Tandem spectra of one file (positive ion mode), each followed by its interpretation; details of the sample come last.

{"Spectrum": "S1", "Charge": "1+", "SelectedIonMz": 210.1853, "peaks": {"79.054": [7, "C6H7+"], "81.070": [40, "C6H9+"], "83.086": [15, "C6H11+"], "84.081": [8, "C5H10N+"], "86.060": [7, "C4H8NO+"], "91.054": [14, "C7H7+"], "93.070": [14, "C7H9+"], "95.049": [5, "C6H7O+"], "95.086": [100, "C7H11+"], "97.065": [7, "C6H9O+"], "97.101": [11, "C7H13+"], "98.096": [5, "C6H12N+"], "100.076": [13, "C5H10NO+"], "105.070": [11, "C8H9+"], "107.085": [16, "C8H11+"], "109.065": [8, "C7H9O+"], "109.101": [74, "C8H13+"], "111.081": [7, "C7H11O+ (C6H13N lost)"], "114.091": [20, "C6H12NO+ (C7H12 lost)"], "119.086": 32, "121.101": [11, "C9H13+ (C4H11NO lost)"], "123.080": [9, "C8H11O+ (C5H13N lost)"], "126.091": [7, "C7H12NO+ (C6H12 lost)"], "128.107": [10, "C7H14NO+ (C6H10 lost)"], "133.101": [32, "C10H13+ (C3H11NO lost)"], "135.117": [11, "C10H15+ (C3H9NO lost)"], "137.096": [7, "C9H13O+ (C4H11N lost)"], "139.123": 28, "147.117": [18, "C11H15+ (C2H9NO lost)"], "149.133": [18, "C11H17+ (C2H7NO lost)"], "151.112": [5, "C10H15O+ (C3H9N lost)"], "151.148": [27, "C11H19+ (C2H5NO lost)"], "167.155": 19, "175.148": [100, "C13H19+ (H2O + NH3 lost)"], "193.159": [53, "C13H21O+ (NH3 lost)"], "210.185": [54, "C13H24NO+ (precursor)"]}}
Call: Composition C13H24NO+; not identified further. Estimated probability 0.99. RT 7.7 min.

{"Spectrum": "S2", "Charge": "1+", "SelectedIonMz": 233.1174, "peaks": {"121.028": [17, "C7H5O2+"], "149.060": [100, "C9H9O2+ (C5H8O lost)"], "177.091": [4, "C11H13O2+ (C3H4O lost)"], "205.123": [76, "C13H17O2+ (CO lost)"], "233.118": [33, "C14H17O3+ (precursor)"]}}
Call: Composition C14H17O3+; not identified further. Estimated probability 1.00. RT 7.9 min.

{"Spectrum": "S3", "Charge": "1+", "SelectedIonMz": 534.2833, "peaks": {"86.097": [19, "C5H12N+"], "104.107": [100, "C5H14NO+"], "125.000": [7, "C2H6O4P+"], "137.060": [5, "C8H9O2+"], "184.074": [93, "C5H15NO4P+"], "516.273": [7, "C25H43NO8P+ (H2O lost)"]}}
Call: C25H45NO9P+ fits the precursor and fragments; [M+H]+ of C25H44NO9P. Structure not assigned. RT 7.8 min.

{"Spectrum": "S4", "Charge": "1+", "SelectedIonMz": 256.1909, "peaks": {"81.070": [21, "C6H9+"], "83.086": [9, "C6H11+"], "85.065": [5, "C5H9O+"], "91.054": [6, "C7H7+"], "93.070": [10, "C7H9+"], "95.086": [53, "C7H11+"], "97.065": [6, "C6H9O+"], "97.101": [7, "C7H13+"], "100.076": [8, "C5H10NO+"], "105.070": [8, "C8H9+"], "107.086": [9, "C8H11+"], "109.101": [49, "C8H13+"], "111.081": [7, "C7H11O+"], "114.091": [10, "C6H12NO+"], "119.086": [24, "C9H11+"], "121.101": [9, "C9H13+"], "123.081": [5, "C8H11O+"], "126.091": [4, "C7H12NO+"], "128.107": [6, "C7H14NO+"], "133.101": [27, "C10H13+"], "135.117": [10, "C10H15+"], "137.096": [7, "C9H13O+"], "140.107": [4, "C8H14NO+"], "147.117": [14, "C11H15+"], "149.133": [10, "C11H17+"], "151.148": [15, "C11H19+"], "175.148": [100, "C13H19+ (CH7NO3 lost)"], "192.175": [7, "C13H22N+ (CH2O2 + H2O lost)"], "193.159": [56, "C13H21O+ (CH5NO2 lost)"], "210.185": [97, "C13H24NO+ (CH2O2 lost)"], "221.154": [6, "C14H21O2+ (H2O + NH3 lost)"], "238.180": [92, "C14H24NO2+ (H2O lost)"]}}
Call: Ion C14H26NO3+, likely [M+H]+ of C14H25NO3; structure open. Estimated probability 0.90. RT 7.7 min.

{"Spectrum": "S5", "Charge": "1+", "SelectedIonMz": 326.2692, "peaks": {"79.054": [7, "C6H7+"], "81.070": [19, "C6H9+"], "91.054": [17, "C7H7+"], "93.070": [13, "C7H9+"], "95.049": [8, "C6H7O+"], "95.086": [13, "C7H11+"], "99.081": [13, "C6H11O+"], "105.070": [10, "C8H9+"], "107.086": [9, "C8H11+"], "108.081": [9, "C7H10N+"], "109.101": [9, "C8H13+"], "110.060": [8, "C6H8NO+"], "117.070": [13, "C9H9+"], "119.086": [12, "C9H11+"], "121.101": [15, "C9H13+"], "131.086": [15, "C10H11+"], "133.101": [12, "C10H13+"], "145.101": [14, "C11H13+"], "155.106": [11, "C9H15O2+"], "157.102": [11, "C12H13+"], "159.117": [14, "C12H15+"], "161.096": [12, "C11H13O+"], "171.117": [9, "C13H15+"], "245.154": 7, "260.238": [14, "C18H30N+ (CH6O3 lost)"], "263.164": 16, "273.185": 9, "277.143": 10, "278.248": [13, "C18H32NO+ (CH4O2 lost)"], "290.247": [22, "C19H32NO+ (2 H2O lost)"], "291.159": 23, "291.196": 15, "308.259": [100, "C19H34NO2+ (H2O lost)"], "309.133": 13, "309.170": 20, "309.206": 9}}
Call: Ion C19H36NO3+, likely [M+H]+ of C19H35NO3; structure open. Estimated probability 0.83. RT 8.0 min.

{"Spectrum": "S6", "Charge": "1+", "SelectedIonMz": 430.2953, "peaks": {"79.055": [8, "C6H7+"], "81.034": [11, "C5H5O+"], "81.058": 7, "81.070": [9, "C6H9+"], "91.054": [5, "C7H7+"], "93.070": [14, "C7H9+"], "94.065": [5, "C6H8N+"], "95.049": [15, "C6H7O+"], "95.085": [8, "C7H11+"], "96.081": [78, "C6H10N+"], "97.065": [10, "C6H9O+"], "105.070": [7, "C8H9+"], "107.086": [13, "C8H11+"], "108.081": [6, "C7H10N+"], "109.065": [17, "C7H9O+"], "109.101": [9, "C8H13+"], "112.076": [68, "C6H10NO+"], "119.085": [9, "C9H11+"], "121.065": [11, "C8H9O+"], "121.101": [10, "C9H13+"], "124.076": [8, "C7H10NO+"], "126.091": [7, "C7H12NO+"], "133.101": [6, "C10H13+"], "135.080": [6, "C9H11O+"], "145.101": [7, "C11H13+"], "147.117": [6, "C11H15+"], "149.096": [6, "C10H13O+"], "157.101": [5, "C12H13+"], "159.117": [6, "C12H15+"], "161.096": [6, "C11H13O+"], "171.117": [5, "C13H15+"], "173.132": [5, "C13H17+"], "175.113": [5, "C12H15O+"], "394.275": [6, "C26H36NO2+ (2 H2O lost)"], "412.286": [6, "C26H38NO3+ (H2O lost)"], "430.296": [100, "C26H40NO4+ (precursor)"]}}
Call: Composition C26H40NO4+; not identified further. Estimated probability 1.00. RT 7.6 min.

{"Spectrum": "S7", "Charge": "1+", "SelectedIonMz": 320.2222, "peaks": {"95.049": [9, "C6H7O+"], "153.128": [4, "C10H17O+"], "183.117": 6, "201.128": [17, "C14H17O+"], "205.122": [7, "C13H17O2+"], "219.138": [100, "C14H19O2+"], "236.165": [18, "C14H22NO2+ (C5H8O lost)"], "303.196": [7, "C19H27O3+ (NH3 lost)"], "320.223": [5, "C19H30NO3+ (precursor)"]}}
Call: Composition C19H30NO3+; not identified further. Estimated probability 0.99. RT 8.0 min.

{"Spectrum": "S8", "Charge": "1+", "SelectedIonMz": 270.2067, "peaks": {"84.081": [24, "C5H10N+"], "86.097": [39, "C5H12N+"], "112.076": [5, "C6H10NO+"], "224.201": [10, "C14H26NO+ (CH2O2 lost)"], "252.196": [100, "C15H26NO2+ (H2O lost)"], "270.206": [23, "C15H28NO3+ (precursor)"]}}
Call: Ion C15H28NO3+, likely [M+H]+ of C15H27NO3; structure open. Estimated probability 1.00. RT 7.8 min.
Ranked candidates for C15H27NO3 [M+H]+: 10-oxo-10-piperidin-1-yldecanoic acid, O=C(O)CCCCCCCCC(=O)N1CCCCC1 (in silico) (21%) | something else (79%)

{"Spectrum": "S9", "Charge": "1+", "SelectedIonMz": 267.1163, "peaks": {"84.081": [3, "C5H10N+"], "86.097": [11, "C5H12N+"], "91.054": [5, "C7H7+"], "109.065": [8, "C7H9O+"], "111.092": [1, "C6H11N2+"], "114.091": [3, "C6H12NO+"], "119.061": [4, "C7H7N2+"], "155.016": [14, "C7H7O2S+"], "175.054": [1, "C6H11N2O2S+ (C7H8 lost)"], "240.105": [2, "C12H18NO2S+ (HCN lost)"], "249.147": 1, "267.116": [100, "C13H19N2O2S+ (precursor)"]}}
Call: Ion C13H19N2O2S+, likely [M+H]+ of C13H18N2O2S; structure open. Likely class: Benzene and substituted derivatives. Estimated probability 0.98. RT 8.0 min.
Ranked candidates for C13H18N2O2S [M+H]+: Cc1ccc(S(=O)(=O)N=CN2CCCCC2)cc1 (13%) | something else (87%)

{"Spectrum": "S10", "Charge": "1+", "SelectedIonMz": 199.1806, "peaks": {"86.097": [100, "C5H12N+"], "112.076": [57, "C6H10NO+ (C5H13N lost)"], "199.181": [46, "C11H23N2O+ (precursor)"]}}
Call: Composition C11H23N2O+; not identified further. Estimated probability 0.99. RT 7.8 min.

{"Spectrum": "S11", "Charge": "1+", "SelectedIonMz": 401.3378, "peaks": {"95.086": [5, "C7H11+"], "97.065": [4, "C6H9O+"], "102.055": [5, "C4H8NO2+"], "104.071": [4, "C4H10NO2+"], "107.086": [7, "C8H11+"], "109.065": [7, "C7H9O+"], "109.101": [6, "C8H13+"], "116.071": [11, "C5H10NO2+"], "119.085": [7, "C9H11+"], "121.066": [6, "C8H9O+"], "121.101": [4, "C9H13+"], "127.112": [51, "C8H15O+"], "139.076": [4, "C8H11O2+"], "149.060": [4, "C9H9O2+"], "149.096": [5, "C10H13O+"], "157.102": [4, "C12H13+"], "171.116": [5, "C13H15+"], "205.123": [4, "C13H17O2+"], "212.165": [6, "C12H22NO2+"], "230.175": [100, "C12H24NO3+"], "341.319": 5, "383.182": 5, "383.329": 8, "401.337": [85, "C22H45N2O4+ (precursor)"]}}
Call: C22H45N2O4+ fits the precursor and fragments; [M+H]+ of C22H44N2O4. Structure not assigned. RT 7.8 min.

{"Spectrum": "S12", "Charge": "1+", "SelectedIonMz": 238.1803, "peaks": {"79.055": [6, "C6H7+"], "81.070": [31, "C6H9+"], "83.086": [12, "C6H11+"], "85.065": [4, "C5H9O+"], "86.060": [6, "C4H8NO+"], "91.054": [11, "C7H7+"], "93.070": [17, "C7H9+"], "95.086": [75, "C7H11+"], "97.065": [9, "C6H9O+"], "97.101": [9, "C7H13+"], "100.076": [13, "C5H10NO+"], "105.070": [11, "C8H9+"], "107.086": [14, "C8H11+"], "109.101": [66, "C8H13+"], "111.081": [9, "C7H11O+"], "114.091": [14, "C6H12NO+"], "119.086": [34, "C9H11+"], "121.101": [10, "C9H13+"], "123.080": [7, "C8H11O+"], "126.091": [6, "C7H12NO+"], "128.107": [8, "C7H14NO+"], "133.101": [36, "C10H13+"], "135.117": [12, "C10H15+"], "137.096": [9, "C9H13O+"], "140.107": [5, "C8H14NO+ (C6H10O lost)"], "147.117": [18, "C11H15+ (C3H9NO2 lost)"], "149.133": [15, "C11H17+ (C3H7NO2 lost)"], "151.148": [18, "C11H19+ (C3H5NO2 lost)"], "175.148": [100, "C13H19+ (CH5NO2 lost)"], "192.111": 4, "192.175": [7, "C13H22N+ (CH2O2 lost)"], "193.159": [43, "C13H21O+ (CH3NO lost)"], "196.170": [4, "C12H22NO+ (C2H2O lost)"], "210.185": [43, "C13H24NO+ (CO lost)"], "221.154": [5, "C14H21O2+ (NH3 lost)"], "238.180": [18, "C14H24NO2+ (precursor)"]}}
Call: Composition C14H24NO2+; not identified further. Estimated probability 0.97. RT 7.7 min.

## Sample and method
Source given for the study: Ocean Environmental Samples
Acquired on: Q Exactive
Method: Q Exactive LC-MS
Project: 220420 PlumesBlooms EnvMetabOrbi
